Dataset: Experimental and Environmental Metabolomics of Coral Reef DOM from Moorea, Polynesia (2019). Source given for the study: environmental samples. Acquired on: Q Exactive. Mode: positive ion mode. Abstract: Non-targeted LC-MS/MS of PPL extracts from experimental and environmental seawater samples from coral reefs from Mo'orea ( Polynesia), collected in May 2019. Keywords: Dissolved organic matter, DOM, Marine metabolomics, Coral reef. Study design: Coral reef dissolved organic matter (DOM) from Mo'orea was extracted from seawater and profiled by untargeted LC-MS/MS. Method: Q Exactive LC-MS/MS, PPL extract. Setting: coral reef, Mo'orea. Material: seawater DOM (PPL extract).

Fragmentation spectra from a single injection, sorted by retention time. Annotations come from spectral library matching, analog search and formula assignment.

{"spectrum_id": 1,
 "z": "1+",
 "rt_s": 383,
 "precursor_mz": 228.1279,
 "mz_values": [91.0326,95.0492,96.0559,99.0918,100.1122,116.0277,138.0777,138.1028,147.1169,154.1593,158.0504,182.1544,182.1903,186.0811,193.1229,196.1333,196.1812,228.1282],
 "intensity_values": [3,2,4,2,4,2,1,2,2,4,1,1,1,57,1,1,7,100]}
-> [M+H]+ of C9H17N5S. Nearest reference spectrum Ametryn, c1(SC)nc(NCC)nc(NC(C)C)n1; the fit is partial, so an isomer is as likely.
Peaks: m/z 228.1282 precursor; m/z 186.0811 C6H12N5S+ (loss of C3H6); m/z 138.1028 C7H12N3+ (loss of C2H6N2S); m/z 138.0777 C5H8N5+ (loss of C4H10S); m/z 116.0277 C3H6N3S+; m/z 96.0559 C4H6N3+; m/z 91.0326 C2H7N2S+

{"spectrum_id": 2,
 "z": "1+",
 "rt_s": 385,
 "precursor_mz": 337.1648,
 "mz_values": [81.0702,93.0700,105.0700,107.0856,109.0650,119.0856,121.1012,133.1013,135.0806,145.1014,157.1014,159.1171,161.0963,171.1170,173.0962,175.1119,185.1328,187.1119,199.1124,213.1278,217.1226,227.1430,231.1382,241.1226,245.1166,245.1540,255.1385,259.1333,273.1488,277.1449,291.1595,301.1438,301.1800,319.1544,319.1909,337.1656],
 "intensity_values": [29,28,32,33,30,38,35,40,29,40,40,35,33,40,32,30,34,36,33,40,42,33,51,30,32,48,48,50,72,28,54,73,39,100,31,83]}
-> The ion is C18H25O6+.
Peaks: m/z 337.1656 precursor; m/z 319.1544 C18H23O5+ (loss of H2O); m/z 301.1438 C18H21O4+ (loss of 2 H2O); m/z 291.1595 C17H23O4+ (loss of CH2O2); m/z 273.1488 C17H21O3+ (loss of CH2O2 + H2O); m/z 259.1333 C16H19O3+ (loss of C2H6O3); m/z 255.1385 C17H19O2+ (loss of CH6O4); m/z 245.1540 C16H21O2+ (loss of C2H4O4); m/z 245.1166 C15H17O3+ (loss of C3H8O3); m/z 241.1226 C16H17O2+ (loss of C2H8O4); m/z 231.1382 C15H19O2+; m/z 227.1430 C16H19O+; m/z 217.1226 C14H17O2+; m/z 213.1278 C15H17O+; m/z 199.1124 C14H15O+; m/z 187.1119 C13H15O+; m/z 185.1328 C14H17+; m/z 175.1119 C12H15O+; m/z 173.0962 C12H13O+; m/z 171.1170 C13H15+; m/z 161.0963 C11H13O+; m/z 159.1171 C12H15+; m/z 157.1014 C12H13+; m/z 145.1014 C11H13+; m/z 135.0806 C9H11O+; m/z 133.1013 C10H13+; m/z 121.1012 C9H13+; m/z 119.0856 C9H11+; m/z 109.0650 C7H9O+; m/z 107.0856 C8H11+; m/z 105.0700 C8H9+; m/z 93.0700 C7H9+; m/z 81.0702 C6H9+

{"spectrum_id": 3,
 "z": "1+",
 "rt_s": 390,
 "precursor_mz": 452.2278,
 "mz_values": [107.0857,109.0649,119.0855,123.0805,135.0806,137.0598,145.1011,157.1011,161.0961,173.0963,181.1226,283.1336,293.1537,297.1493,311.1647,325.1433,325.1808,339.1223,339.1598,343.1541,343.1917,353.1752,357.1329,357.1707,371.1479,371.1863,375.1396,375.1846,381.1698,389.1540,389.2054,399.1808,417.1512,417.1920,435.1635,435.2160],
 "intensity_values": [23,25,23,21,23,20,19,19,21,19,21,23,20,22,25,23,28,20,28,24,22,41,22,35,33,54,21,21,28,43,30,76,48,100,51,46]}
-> The ion is C23H34NO8+.
Peaks: m/z 417.1920 C23H29O7+ (loss of H2O + NH3); m/z 399.1808 C23H27O6+ (loss of 2 H2O + NH3); m/z 389.2054 C18H31NO8+•; m/z 381.1698 C23H25O5+ (loss of H9NO3); m/z 371.1863 C22H27O5+ (loss of CH7NO3); m/z 371.1479 C21H23O6+ (loss of C2H11NO2); m/z 357.1707 C21H25O5+ (loss of C2H9NO3); m/z 357.1329 C20H21O6+ (loss of C3H13NO2); m/z 353.1752 C22H25O4+ (loss of CH9NO4); m/z 343.1917 C21H27O4+; m/z 343.1541 C20H23O5+; m/z 339.1598 C21H23O4+; m/z 339.1223 C20H19O5+; m/z 325.1808 C21H25O3+; m/z 325.1433 C20H21O4+; m/z 311.1647 C20H23O3+; m/z 293.1537 C20H21O2+; m/z 181.1226 C11H17O2+; m/z 173.0963 C12H13O+; m/z 161.0961 C11H13O+; m/z 157.1011 C12H13+; m/z 145.1011 C11H13+; m/z 137.0598 C8H9O2+; m/z 135.0806 C9H11O+; m/z 123.0805 C8H11O+; m/z 119.0855 C9H11+; m/z 109.0649 C7H9O+; m/z 107.0857 C8H11+

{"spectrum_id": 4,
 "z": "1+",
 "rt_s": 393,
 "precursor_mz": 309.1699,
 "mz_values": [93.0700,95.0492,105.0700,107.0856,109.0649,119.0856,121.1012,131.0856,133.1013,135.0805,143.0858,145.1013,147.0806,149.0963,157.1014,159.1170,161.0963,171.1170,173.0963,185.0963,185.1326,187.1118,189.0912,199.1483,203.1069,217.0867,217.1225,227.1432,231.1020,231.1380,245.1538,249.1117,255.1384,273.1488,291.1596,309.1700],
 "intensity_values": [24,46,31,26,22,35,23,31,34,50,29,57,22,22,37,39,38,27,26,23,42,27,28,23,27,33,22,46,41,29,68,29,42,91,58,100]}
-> C17H25O5+; most likely C17H24O5 as [M+H]+. No structure assigned.
Peaks: m/z 309.1700 precursor; m/z 291.1596 C17H23O4+ (loss of H2O); m/z 273.1488 C17H21O3+ (loss of 2 H2O); m/z 255.1384 C17H19O2+ (loss of 3 H2O); m/z 249.1117 C14H17O4+ (loss of C3H8O); m/z 245.1538 C16H21O2+ (loss of CH2O2 + H2O); m/z 231.1380 C15H19O2+ (loss of C2H6O3); m/z 231.1020 C14H15O3+ (loss of C3H10O2); m/z 227.1432 C16H19O+ (loss of CH6O4); m/z 217.1225 C14H17O2+ (loss of C3H8O3); m/z 203.1069 C13H15O2+; m/z 199.1483 C15H19+; m/z 189.0912 C12H13O2+; m/z 187.1118 C13H15O+; m/z 185.1326 C14H17+; m/z 173.0963 C12H13O+; m/z 171.1170 C13H15+; m/z 161.0963 C11H13O+; m/z 159.1170 C12H15+; m/z 157.1014 C12H13+; m/z 149.0963 C10H13O+; m/z 147.0806 C10H11O+; m/z 145.1013 C11H13+; m/z 143.0858 C11H11+; m/z 135.0805 C9H11O+; m/z 133.1013 C10H13+; m/z 131.0856 C10H11+; m/z 121.1012 C9H13+; m/z 119.0856 C9H11+; m/z 109.0649 C7H9O+; m/z 107.0856 C8H11+; m/z 105.0700 C8H9+; m/z 95.0492 C6H7O+; m/z 93.0700 C7H9+

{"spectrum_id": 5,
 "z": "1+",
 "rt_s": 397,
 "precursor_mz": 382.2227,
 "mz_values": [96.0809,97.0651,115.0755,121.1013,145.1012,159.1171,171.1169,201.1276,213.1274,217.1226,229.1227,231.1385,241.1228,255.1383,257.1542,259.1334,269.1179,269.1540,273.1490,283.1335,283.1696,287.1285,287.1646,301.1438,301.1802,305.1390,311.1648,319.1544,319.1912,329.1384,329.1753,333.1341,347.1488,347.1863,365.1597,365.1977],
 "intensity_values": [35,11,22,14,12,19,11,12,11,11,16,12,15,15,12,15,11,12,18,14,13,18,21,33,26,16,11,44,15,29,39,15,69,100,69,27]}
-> The ion is C20H32NO6+.
Peaks: m/z 347.1863 C20H27O5+ (loss of H2O + NH3); m/z 329.1753 C20H25O4+ (loss of 2 H2O + NH3); m/z 319.1912 C19H27O4+ (loss of CH5NO2); m/z 319.1544 C18H23O5+ (loss of C2H9NO); m/z 311.1648 C20H23O3+ (loss of H9NO3); m/z 305.1390 C17H21O5+ (loss of C3H11NO); m/z 301.1802 C19H25O3+ (loss of CH7NO3); m/z 301.1438 C18H21O4+ (loss of C2H11NO2); m/z 287.1646 C18H23O3+ (loss of C2H9NO3); m/z 287.1285 C17H19O4+ (loss of C3H13NO2); m/z 283.1696 C19H23O2+ (loss of CH9NO4); m/z 283.1335 C18H19O3+ (loss of C2H13NO3); m/z 273.1490 C17H21O3+; m/z 269.1540 C18H21O2+; m/z 269.1179 C17H17O3+; m/z 257.1542 C17H21O2+; m/z 255.1383 C17H19O2+; m/z 231.1385 C15H19O2+; m/z 217.1226 C14H17O2+; m/z 201.1276 C14H17O+; m/z 171.1169 C13H15+; m/z 159.1171 C12H15+; m/z 145.1012 C11H13+; m/z 121.1013 C9H13+; m/z 115.0755 C6H11O2+; m/z 97.0651 C6H9O+

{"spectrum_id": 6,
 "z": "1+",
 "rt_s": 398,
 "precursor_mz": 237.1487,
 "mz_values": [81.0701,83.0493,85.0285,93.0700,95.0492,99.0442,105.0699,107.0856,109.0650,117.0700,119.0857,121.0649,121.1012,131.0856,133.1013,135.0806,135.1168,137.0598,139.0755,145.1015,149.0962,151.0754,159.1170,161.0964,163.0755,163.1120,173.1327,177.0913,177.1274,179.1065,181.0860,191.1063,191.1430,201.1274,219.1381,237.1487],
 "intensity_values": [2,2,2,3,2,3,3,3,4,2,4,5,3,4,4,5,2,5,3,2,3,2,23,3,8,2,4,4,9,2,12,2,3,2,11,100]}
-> C14H21O3+; most likely C14H20O3 as [M+H]+. No structure assigned.
Peaks: m/z 237.1487 precursor; m/z 219.1381 C14H19O2+ (loss of H2O); m/z 201.1274 C14H17O+ (loss of 2 H2O); m/z 191.1430 C13H19O+ (loss of CH2O2); m/z 191.1063 C12H15O2+ (loss of C2H6O); m/z 181.0860 C10H13O3+ (loss of C4H8); m/z 179.1065 C11H15O2+ (loss of C3H6O); m/z 177.1274 C12H17O+ (loss of C2H4O2); m/z 177.0913 C11H13O2+ (loss of C3H8O); m/z 173.1327 C13H17+ (loss of CH2O2 + H2O); m/z 163.1120 C11H15O+ (loss of C3H6O2); m/z 163.0755 C10H11O2+ (loss of C4H10O); m/z 161.0964 C11H13O+ (loss of C3H8O2); m/z 159.1170 C12H15+ (loss of C2H6O3); m/z 151.0754 C9H11O2+ (loss of C5H10O); m/z 149.0962 C10H13O+ (loss of C4H8O2); m/z 145.1015 C11H13+ (loss of C3H8O3); m/z 139.0755 C8H11O2+ (loss of C6H10O); m/z 137.0598 C8H9O2+; m/z 135.1168 C10H15+; m/z 135.0806 C9H11O+; m/z 133.1013 C10H13+; m/z 131.0856 C10H11+; m/z 121.1012 C9H13+; m/z 121.0649 C8H9O+; m/z 119.0857 C9H11+; m/z 117.0700 C9H9+; m/z 109.0650 C7H9O+; m/z 107.0856 C8H11+; m/z 105.0699 C8H9+; m/z 99.0442 C5H7O2+; m/z 95.0492 C6H7O+; m/z 93.0700 C7H9+; m/z 85.0285 C4H5O2+; m/z 83.0493 C5H7O+; m/z 81.0701 C6H9+

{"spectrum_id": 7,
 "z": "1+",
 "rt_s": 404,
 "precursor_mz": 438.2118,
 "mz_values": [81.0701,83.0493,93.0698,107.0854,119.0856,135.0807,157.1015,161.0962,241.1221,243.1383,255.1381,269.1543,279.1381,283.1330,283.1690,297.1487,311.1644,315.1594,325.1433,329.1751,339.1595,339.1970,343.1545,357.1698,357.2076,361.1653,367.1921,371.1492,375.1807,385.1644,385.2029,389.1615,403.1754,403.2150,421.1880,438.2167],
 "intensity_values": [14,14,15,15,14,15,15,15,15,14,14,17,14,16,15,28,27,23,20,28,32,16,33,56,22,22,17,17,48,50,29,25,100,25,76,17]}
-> C22H32NO8+; most likely C22H28O8 as [M+NH4]+. No structure assigned.
Peaks: m/z 438.2167 precursor; m/z 403.1754 C22H27O7+ (loss of H2O + NH3); m/z 385.1644 C22H25O6+ (loss of 2 H2O + NH3); m/z 375.1807 C21H27O6+ (loss of CH5NO2); m/z 371.1492 C21H23O6+ (loss of CH9NO2); m/z 361.1653 C20H25O6+ (loss of C2H7NO2); m/z 357.1698 C21H25O5+ (loss of CH7NO3); m/z 343.1545 C20H23O5+ (loss of C2H9NO3); m/z 339.1595 C21H23O4+ (loss of CH9NO4); m/z 329.1751 C20H25O4+; m/z 325.1433 C20H21O4+; m/z 315.1594 C19H23O4+; m/z 311.1644 C20H23O3+; m/z 297.1487 C19H21O3+; m/z 283.1690 C19H23O2+; m/z 279.1381 C19H19O2+; m/z 269.1543 C18H21O2+; m/z 255.1381 C17H19O2+; m/z 243.1383 C16H19O2+; m/z 241.1221 C16H17O2+; m/z 161.0962 C11H13O+; m/z 157.1015 C12H13+; m/z 135.0807 C9H11O+; m/z 119.0856 C9H11+; m/z 107.0854 C8H11+; m/z 93.0698 C7H9+; m/z 83.0493 C5H7O+; m/z 81.0701 C6H9+

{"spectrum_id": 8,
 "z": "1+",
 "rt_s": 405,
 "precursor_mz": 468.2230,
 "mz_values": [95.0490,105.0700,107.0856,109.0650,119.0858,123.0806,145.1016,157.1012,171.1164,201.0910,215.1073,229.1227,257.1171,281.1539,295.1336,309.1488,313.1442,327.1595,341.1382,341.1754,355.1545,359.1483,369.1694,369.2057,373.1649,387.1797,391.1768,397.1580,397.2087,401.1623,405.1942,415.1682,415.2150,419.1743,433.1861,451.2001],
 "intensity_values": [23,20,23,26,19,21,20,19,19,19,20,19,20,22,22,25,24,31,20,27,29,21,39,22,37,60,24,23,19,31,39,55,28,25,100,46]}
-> C23H34NO9+; most likely C23H30O9 as [M+NH4]+. No structure assigned.
Peaks: m/z 433.1861 C23H29O8+ (loss of H2O + NH3); m/z 397.2087 C20H31NO7+•; m/z 387.1797 C22H27O6+ (loss of CH7NO3); m/z 373.1649 C21H25O6+ (loss of C2H9NO3); m/z 369.1694 C22H25O5+ (loss of CH9NO4); m/z 359.1483 C20H23O6+; m/z 355.1545 C21H23O5+; m/z 341.1754 C21H25O4+; m/z 341.1382 C20H21O5+; m/z 327.1595 C20H23O4+; m/z 309.1488 C20H21O3+; m/z 257.1171 C16H17O3+; m/z 229.1227 C15H17O2+; m/z 215.1073 C14H15O2+; m/z 201.0910 C13H13O2+; m/z 171.1164 C13H15+; m/z 157.1012 C12H13+; m/z 145.1016 C11H13+; m/z 123.0806 C8H11O+; m/z 119.0858 C9H11+; m/z 109.0650 C7H9O+; m/z 107.0856 C8H11+; m/z 105.0700 C8H9+; m/z 95.0490 C6H7O+

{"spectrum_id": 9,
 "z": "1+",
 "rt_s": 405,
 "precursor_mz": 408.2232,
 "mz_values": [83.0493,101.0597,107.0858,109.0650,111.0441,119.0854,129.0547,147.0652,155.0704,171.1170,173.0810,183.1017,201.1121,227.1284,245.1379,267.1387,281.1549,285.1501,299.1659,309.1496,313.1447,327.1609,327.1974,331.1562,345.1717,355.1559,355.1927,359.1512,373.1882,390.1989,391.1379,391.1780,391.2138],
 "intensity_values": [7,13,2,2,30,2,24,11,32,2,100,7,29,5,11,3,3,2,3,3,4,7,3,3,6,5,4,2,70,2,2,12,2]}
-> C18H34NO9+; most likely C18H30O9 as [M+NH4]+. No structure assigned.
Peaks: m/z 245.1379 C12H21O5+; m/z 227.1284 C12H19O4+; m/z 201.1121 C10H17O4+; m/z 183.1017 C10H15O3+; m/z 173.0810 C8H13O4+; m/z 155.0704 C8H11O3+; m/z 147.0652 C6H11O4+; m/z 129.0547 C6H9O3+; m/z 111.0441 C6H7O2+; m/z 101.0597 C5H9O2+; m/z 83.0493 C5H7O+
Structure candidates for C18H30O9 [M+NH4]+, most likely first: O=C(O)CCCCC(=O)OCCCCOC(=O)CCCCC(=O)OCCO (in silico) 13%; none of these 87%

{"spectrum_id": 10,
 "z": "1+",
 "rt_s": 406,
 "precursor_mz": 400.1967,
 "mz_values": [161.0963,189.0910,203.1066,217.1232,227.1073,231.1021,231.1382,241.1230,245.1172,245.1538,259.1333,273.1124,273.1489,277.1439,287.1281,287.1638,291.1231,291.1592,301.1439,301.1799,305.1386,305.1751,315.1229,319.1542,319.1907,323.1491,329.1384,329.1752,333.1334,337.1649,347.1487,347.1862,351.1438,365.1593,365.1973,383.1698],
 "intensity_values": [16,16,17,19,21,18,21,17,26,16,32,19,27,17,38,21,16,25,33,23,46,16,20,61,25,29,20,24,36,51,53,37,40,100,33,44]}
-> C19H30NO8+; most likely C19H26O8 as [M+NH4]+. No structure assigned.
Peaks: m/z 383.1698 C19H27O8+ (loss of NH3); m/z 365.1593 C19H25O7+ (loss of H2O + NH3); m/z 351.1438 C18H23O7+ (loss of CH7NO); m/z 347.1487 C19H23O6+ (loss of 2 H2O + NH3); m/z 337.1649 C18H25O6+ (loss of CH5NO2); m/z 333.1334 C18H21O6+ (loss of CH9NO2); m/z 329.1384 C19H21O5+ (loss of H9NO3); m/z 323.1491 C17H23O6+ (loss of C2H7NO2); m/z 319.1542 C18H23O5+ (loss of CH7NO3); m/z 315.1229 C18H19O5+ (loss of CH11NO3); m/z 305.1751 C18H25O4+ (loss of CH5NO4); m/z 305.1386 C17H21O5+ (loss of C2H9NO3); m/z 301.1439 C18H21O4+ (loss of CH9NO4); m/z 291.1592 C17H23O4+; m/z 291.1231 C16H19O5+; m/z 287.1638 C18H23O3+; m/z 287.1281 C17H19O4+; m/z 277.1439 C16H21O4+; m/z 273.1489 C17H21O3+; m/z 273.1124 C16H17O4+; m/z 259.1333 C16H19O3+; m/z 245.1538 C16H21O2+; m/z 241.1230 C16H17O2+; m/z 231.1382 C15H19O2+; m/z 217.1232 C14H17O2+; m/z 203.1066 C13H15O2+; m/z 189.0910 C12H13O2+; m/z 161.0963 C11H13O+

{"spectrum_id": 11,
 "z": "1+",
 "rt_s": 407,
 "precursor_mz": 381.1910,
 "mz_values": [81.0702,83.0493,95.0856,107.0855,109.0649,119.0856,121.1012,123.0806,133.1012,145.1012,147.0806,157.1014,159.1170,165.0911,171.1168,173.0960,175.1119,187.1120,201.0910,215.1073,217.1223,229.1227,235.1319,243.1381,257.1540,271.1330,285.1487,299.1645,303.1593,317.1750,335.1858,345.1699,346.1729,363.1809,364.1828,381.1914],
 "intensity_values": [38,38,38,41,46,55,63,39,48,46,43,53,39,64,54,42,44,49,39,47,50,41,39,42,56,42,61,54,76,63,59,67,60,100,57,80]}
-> C20H29O7+; most likely C20H28O7 as [M+H]+. No structure assigned.
Peaks: m/z 381.1914 precursor; m/z 363.1809 C20H27O6+ (loss of H2O); m/z 345.1699 C20H25O5+ (loss of 2 H2O); m/z 335.1858 C19H27O5+ (loss of CH2O2); m/z 317.1750 C19H25O4+ (loss of CH2O2 + H2O); m/z 303.1593 C18H23O4+ (loss of C2H6O3); m/z 299.1645 C19H23O3+ (loss of CH6O4); m/z 285.1487 C18H21O3+ (loss of C2H8O4); m/z 271.1330 C17H19O3+; m/z 257.1540 C17H21O2+; m/z 243.1381 C16H19O2+; m/z 229.1227 C15H17O2+; m/z 217.1223 C14H17O2+; m/z 215.1073 C14H15O2+; m/z 201.0910 C13H13O2+; m/z 187.1120 C13H15O+; m/z 175.1119 C12H15O+; m/z 173.0960 C12H13O+; m/z 171.1168 C13H15+; m/z 165.0911 C10H13O2+; m/z 159.1170 C12H15+; m/z 157.1014 C12H13+; m/z 147.0806 C10H11O+; m/z 145.1012 C11H13+; m/z 133.1012 C10H13+; m/z 123.0806 C8H11O+; m/z 121.1012 C9H13+; m/z 119.0856 C9H11+; m/z 109.0649 C7H9O+; m/z 107.0855 C8H11+; m/z 95.0856 C7H11+; m/z 83.0493 C5H7O+; m/z 81.0702 C6H9+

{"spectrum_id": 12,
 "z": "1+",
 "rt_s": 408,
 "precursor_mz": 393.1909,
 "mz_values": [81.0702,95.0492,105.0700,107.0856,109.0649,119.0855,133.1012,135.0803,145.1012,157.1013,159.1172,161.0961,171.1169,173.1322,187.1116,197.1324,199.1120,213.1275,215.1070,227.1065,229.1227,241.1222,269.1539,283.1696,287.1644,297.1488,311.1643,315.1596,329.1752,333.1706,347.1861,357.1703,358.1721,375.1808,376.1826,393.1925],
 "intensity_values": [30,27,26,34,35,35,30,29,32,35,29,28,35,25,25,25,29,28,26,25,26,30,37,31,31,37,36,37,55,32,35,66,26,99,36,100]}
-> C21H29O7+; most likely C21H28O7 as [M+H]+. No structure assigned.
Peaks: m/z 393.1925 precursor; m/z 375.1808 C21H27O6+ (loss of H2O); m/z 357.1703 C21H25O5+ (loss of 2 H2O); m/z 347.1861 C20H27O5+ (loss of CH2O2); m/z 333.1706 C19H25O5+ (loss of C2H4O2); m/z 329.1752 C20H25O4+ (loss of CH2O2 + H2O); m/z 315.1596 C19H23O4+ (loss of C2H6O3); m/z 311.1643 C20H23O3+ (loss of CH6O4); m/z 297.1488 C19H21O3+ (loss of C2H8O4); m/z 287.1644 C18H23O3+; m/z 283.1696 C19H23O2+; m/z 269.1539 C18H21O2+; m/z 241.1222 C16H17O2+; m/z 229.1227 C15H17O2+; m/z 227.1065 C15H15O2+; m/z 215.1070 C14H15O2+; m/z 213.1275 C15H17O+; m/z 199.1120 C14H15O+; m/z 197.1324 C15H17+; m/z 187.1116 C13H15O+; m/z 173.1322 C13H17+; m/z 171.1169 C13H15+; m/z 161.0961 C11H13O+; m/z 159.1172 C12H15+; m/z 157.1013 C12H13+; m/z 145.1012 C11H13+; m/z 135.0803 C9H11O+; m/z 133.1012 C10H13+; m/z 119.0855 C9H11+; m/z 109.0649 C7H9O+; m/z 107.0856 C8H11+; m/z 105.0700 C8H9+; m/z 95.0492 C6H7O+; m/z 81.0702 C6H9+
Structure candidates for C21H28O7 [M+H]+, most likely first: COC1=C(C)C2CC(=O)OC3C(O)C4C(C)CC(O)C(=O)C4(C)C(C1=O)C23C 9%; Nothospondin, COC1=C(C)C2CC(=O)OC3CC4C(C)C(O)C(O)C(=O)C4(C)C(C1=O)C32C 8%; Picrasin G, COC1=C(C)C2(O)CC(=O)OC3CC4C(C)CC(O)C(=O)C4(C)C(C1=O)C32C 6%; COC1=CC(C)C2CC3OC(=O)CC4C(C)(O)C(=O)C(O)C(C2(C)C1=O)C34C 5%; COC1=C(CO)C2CC(=O)OC3CC4C(C)CC(O)C(=O)C4(C)C(C1=O)C32C (in silico) 4%; none of these 68%

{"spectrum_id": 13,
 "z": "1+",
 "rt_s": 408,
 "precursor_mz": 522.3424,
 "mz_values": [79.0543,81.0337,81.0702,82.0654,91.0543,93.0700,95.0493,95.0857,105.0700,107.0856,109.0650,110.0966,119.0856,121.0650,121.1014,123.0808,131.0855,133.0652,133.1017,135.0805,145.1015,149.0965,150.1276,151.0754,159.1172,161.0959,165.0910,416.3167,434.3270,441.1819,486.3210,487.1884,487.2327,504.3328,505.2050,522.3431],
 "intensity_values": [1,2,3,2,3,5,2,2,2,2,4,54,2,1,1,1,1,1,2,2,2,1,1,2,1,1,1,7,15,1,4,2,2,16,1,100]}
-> The ion is C29H48NO7+.
Peaks: m/z 522.3431 precursor; m/z 504.3328 C29H46NO6+ (loss of H2O); m/z 486.3210 C29H44NO5+ (loss of 2 H2O); m/z 434.3270 C26H44NO4+ (loss of C3H4O3); m/z 416.3167 C26H42NO3+; m/z 110.0966 C7H12N+; m/z 109.0650 C7H9O+; m/z 95.0857 C7H11+; m/z 93.0700 C7H9+; m/z 91.0543 C7H7+; m/z 81.0702 C6H9+

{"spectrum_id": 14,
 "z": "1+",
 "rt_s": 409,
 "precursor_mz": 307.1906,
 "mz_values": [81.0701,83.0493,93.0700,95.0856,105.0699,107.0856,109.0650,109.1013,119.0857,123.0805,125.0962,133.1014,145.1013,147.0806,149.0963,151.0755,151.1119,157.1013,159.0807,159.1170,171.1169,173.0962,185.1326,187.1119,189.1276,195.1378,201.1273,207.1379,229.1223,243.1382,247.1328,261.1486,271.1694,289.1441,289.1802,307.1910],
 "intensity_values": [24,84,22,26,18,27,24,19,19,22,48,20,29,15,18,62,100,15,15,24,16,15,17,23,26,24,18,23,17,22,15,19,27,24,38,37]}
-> The ion is C18H27O4+.
Peaks: m/z 307.1910 precursor; m/z 289.1802 C18H25O3+ (loss of H2O); m/z 271.1694 C18H23O2+ (loss of 2 H2O); m/z 261.1486 C16H21O3+ (loss of C2H6O); m/z 247.1328 C15H19O3+ (loss of C3H8O); m/z 243.1382 C16H19O2+ (loss of C2H8O2); m/z 229.1223 C15H17O2+ (loss of C3H10O2); m/z 207.1379 C13H19O2+; m/z 201.1273 C14H17O+; m/z 195.1378 C12H19O2+; m/z 189.1276 C13H17O+; m/z 187.1119 C13H15O+; m/z 185.1326 C14H17+; m/z 173.0962 C12H13O+; m/z 171.1169 C13H15+; m/z 159.1170 C12H15+; m/z 159.0807 C11H11O+; m/z 157.1013 C12H13+; m/z 151.1119 C10H15O+; m/z 151.0755 C9H11O2+; m/z 149.0963 C10H13O+; m/z 147.0806 C10H11O+; m/z 145.1013 C11H13+; m/z 133.1014 C10H13+; m/z 125.0962 C8H13O+; m/z 123.0805 C8H11O+; m/z 119.0857 C9H11+; m/z 109.1013 C8H13+; m/z 109.0650 C7H9O+; m/z 107.0856 C8H11+; m/z 105.0699 C8H9+; m/z 95.0856 C7H11+; m/z 93.0700 C7H9+; m/z 83.0493 C5H7O+; m/z 81.0701 C6H9+

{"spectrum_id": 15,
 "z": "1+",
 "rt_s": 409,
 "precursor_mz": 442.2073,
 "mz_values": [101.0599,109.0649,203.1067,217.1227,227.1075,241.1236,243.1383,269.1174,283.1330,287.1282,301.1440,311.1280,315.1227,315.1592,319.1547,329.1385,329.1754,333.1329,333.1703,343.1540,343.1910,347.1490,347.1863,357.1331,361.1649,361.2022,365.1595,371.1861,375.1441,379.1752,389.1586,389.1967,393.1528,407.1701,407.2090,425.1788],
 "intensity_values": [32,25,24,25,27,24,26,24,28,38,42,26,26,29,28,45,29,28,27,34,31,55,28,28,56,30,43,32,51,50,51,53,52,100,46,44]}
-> C21H32NO9+; most likely C21H28O9 as [M+NH4]+. No structure assigned.
Peaks: m/z 407.1701 C21H27O8+ (loss of H2O + NH3); m/z 389.1586 C21H25O7+ (loss of 2 H2O + NH3); m/z 379.1752 C20H27O7+ (loss of CH5NO2); m/z 375.1441 C20H23O7+ (loss of CH9NO2); m/z 365.1595 C19H25O7+ (loss of C2H7NO2); m/z 361.1649 C20H25O6+ (loss of CH7NO3); m/z 357.1331 C20H21O6+ (loss of CH11NO3); m/z 347.1863 C20H27O5+ (loss of CH5NO4); m/z 347.1490 C19H23O6+ (loss of C2H9NO3); m/z 343.1540 C20H23O5+ (loss of CH9NO4); m/z 333.1703 C19H25O5+; m/z 333.1329 C18H21O6+; m/z 329.1754 C20H25O4+; m/z 329.1385 C19H21O5+; m/z 319.1547 C18H23O5+; m/z 315.1592 C19H23O4+; m/z 315.1227 C18H19O5+; m/z 311.1280 C19H19O4+; m/z 301.1440 C18H21O4+; m/z 283.1330 C18H19O3+; m/z 243.1383 C16H19O2+; m/z 227.1075 C15H15O2+; m/z 217.1227 C14H17O2+; m/z 203.1067 C13H15O2+; m/z 109.0649 C7H9O+; m/z 101.0599 C5H9O2+

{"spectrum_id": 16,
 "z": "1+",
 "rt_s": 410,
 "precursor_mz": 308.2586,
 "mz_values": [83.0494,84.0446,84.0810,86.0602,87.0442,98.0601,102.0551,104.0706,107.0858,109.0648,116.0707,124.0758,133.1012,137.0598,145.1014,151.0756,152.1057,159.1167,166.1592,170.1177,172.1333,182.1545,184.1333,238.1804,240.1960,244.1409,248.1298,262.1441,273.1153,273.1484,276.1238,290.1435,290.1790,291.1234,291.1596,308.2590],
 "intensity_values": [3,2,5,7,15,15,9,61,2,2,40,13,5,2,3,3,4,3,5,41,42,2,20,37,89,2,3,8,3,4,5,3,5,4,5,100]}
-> The ion is C19H34NO2+.
Peaks: m/z 308.2590 precursor; m/z 240.1960 C14H26NO2+ (loss of C5H8); m/z 238.1804 C14H24NO2+ (loss of C5H10); m/z 184.1333 C10H18NO2+; m/z 172.1333 C9H18NO2+; m/z 170.1177 C9H16NO2+; m/z 166.1592 C11H20N+; m/z 133.1012 C10H13+; m/z 124.0758 C7H10NO+; m/z 116.0707 C5H10NO2+; m/z 104.0706 C4H10NO2+; m/z 102.0551 C4H8NO2+; m/z 98.0601 C5H8NO+; m/z 87.0442 C4H7O2+; m/z 86.0602 C4H8NO+; m/z 84.0810 C5H10N+

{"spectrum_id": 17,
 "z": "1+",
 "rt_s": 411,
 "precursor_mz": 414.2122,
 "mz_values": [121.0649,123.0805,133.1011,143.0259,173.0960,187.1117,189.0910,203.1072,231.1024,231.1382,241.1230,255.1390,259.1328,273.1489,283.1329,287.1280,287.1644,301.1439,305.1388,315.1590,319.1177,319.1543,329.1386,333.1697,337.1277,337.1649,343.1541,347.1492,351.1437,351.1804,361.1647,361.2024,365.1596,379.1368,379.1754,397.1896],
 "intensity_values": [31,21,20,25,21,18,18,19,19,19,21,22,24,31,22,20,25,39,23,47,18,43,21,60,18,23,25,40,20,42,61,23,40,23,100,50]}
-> C20H32NO8+; most likely C20H28O8 as [M+NH4]+. No structure assigned.
Peaks: m/z 379.1754 C20H27O7+ (loss of H2O + NH3); m/z 365.1596 C19H25O7+ (loss of CH7NO); m/z 361.1647 C20H25O6+ (loss of 2 H2O + NH3); m/z 351.1804 C19H27O6+ (loss of CH5NO2); m/z 351.1437 C18H23O7+ (loss of C2H9NO); m/z 347.1492 C19H23O6+ (loss of CH9NO2); m/z 343.1541 C20H23O5+ (loss of H9NO3); m/z 337.1649 C18H25O6+ (loss of C2H7NO2); m/z 337.1277 C17H21O7+ (loss of C3H11NO); m/z 333.1697 C19H25O5+ (loss of CH7NO3); m/z 329.1386 C19H21O5+ (loss of CH11NO3); m/z 319.1543 C18H23O5+ (loss of C2H9NO3); m/z 319.1177 C17H19O6+ (loss of C3H13NO2); m/z 315.1590 C19H23O4+ (loss of CH9NO4); m/z 305.1388 C17H21O5+; m/z 301.1439 C18H21O4+; m/z 287.1644 C18H23O3+; m/z 287.1280 C17H19O4+; m/z 283.1329 C18H19O3+; m/z 273.1489 C17H21O3+; m/z 255.1390 C17H19O2+; m/z 231.1382 C15H19O2+; m/z 203.1072 C13H15O2+; m/z 189.0910 C12H13O2+; m/z 187.1117 C13H15O+; m/z 173.0960 C12H13O+; m/z 133.1011 C10H13+; m/z 123.0805 C8H11O+; m/z 121.0649 C8H9O+

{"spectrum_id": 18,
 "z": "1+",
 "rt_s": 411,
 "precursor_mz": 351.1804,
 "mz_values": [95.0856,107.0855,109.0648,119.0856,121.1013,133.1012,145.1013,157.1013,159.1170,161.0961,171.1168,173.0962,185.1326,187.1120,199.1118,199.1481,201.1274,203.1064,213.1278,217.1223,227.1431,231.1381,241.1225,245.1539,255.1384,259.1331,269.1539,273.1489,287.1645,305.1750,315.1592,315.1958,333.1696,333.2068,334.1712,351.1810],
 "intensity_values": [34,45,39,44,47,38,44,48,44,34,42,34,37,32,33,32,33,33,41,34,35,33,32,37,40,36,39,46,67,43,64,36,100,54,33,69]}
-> The ion is C19H27O6+.
Peaks: m/z 351.1810 precursor; m/z 333.1696 C19H25O5+ (loss of H2O); m/z 315.1592 C19H23O4+ (loss of 2 H2O); m/z 305.1750 C18H25O4+ (loss of CH2O2); m/z 287.1645 C18H23O3+ (loss of CH2O2 + H2O); m/z 273.1489 C17H21O3+ (loss of C2H6O3); m/z 269.1539 C18H21O2+ (loss of CH6O4); m/z 259.1331 C16H19O3+ (loss of C3H8O3); m/z 255.1384 C17H19O2+ (loss of C2H8O4); m/z 245.1539 C16H21O2+; m/z 241.1225 C16H17O2+; m/z 231.1381 C15H19O2+; m/z 227.1431 C16H19O+; m/z 217.1223 C14H17O2+; m/z 213.1278 C15H17O+; m/z 203.1064 C13H15O2+; m/z 201.1274 C14H17O+; m/z 199.1481 C15H19+; m/z 199.1118 C14H15O+; m/z 187.1120 C13H15O+; m/z 185.1326 C14H17+; m/z 173.0962 C12H13O+; m/z 171.1168 C13H15+; m/z 161.0961 C11H13O+; m/z 159.1170 C12H15+; m/z 157.1013 C12H13+; m/z 145.1013 C11H13+; m/z 133.1012 C10H13+; m/z 121.1013 C9H13+; m/z 119.0856 C9H11+; m/z 109.0648 C7H9O+; m/z 107.0855 C8H11+; m/z 95.0856 C7H11+
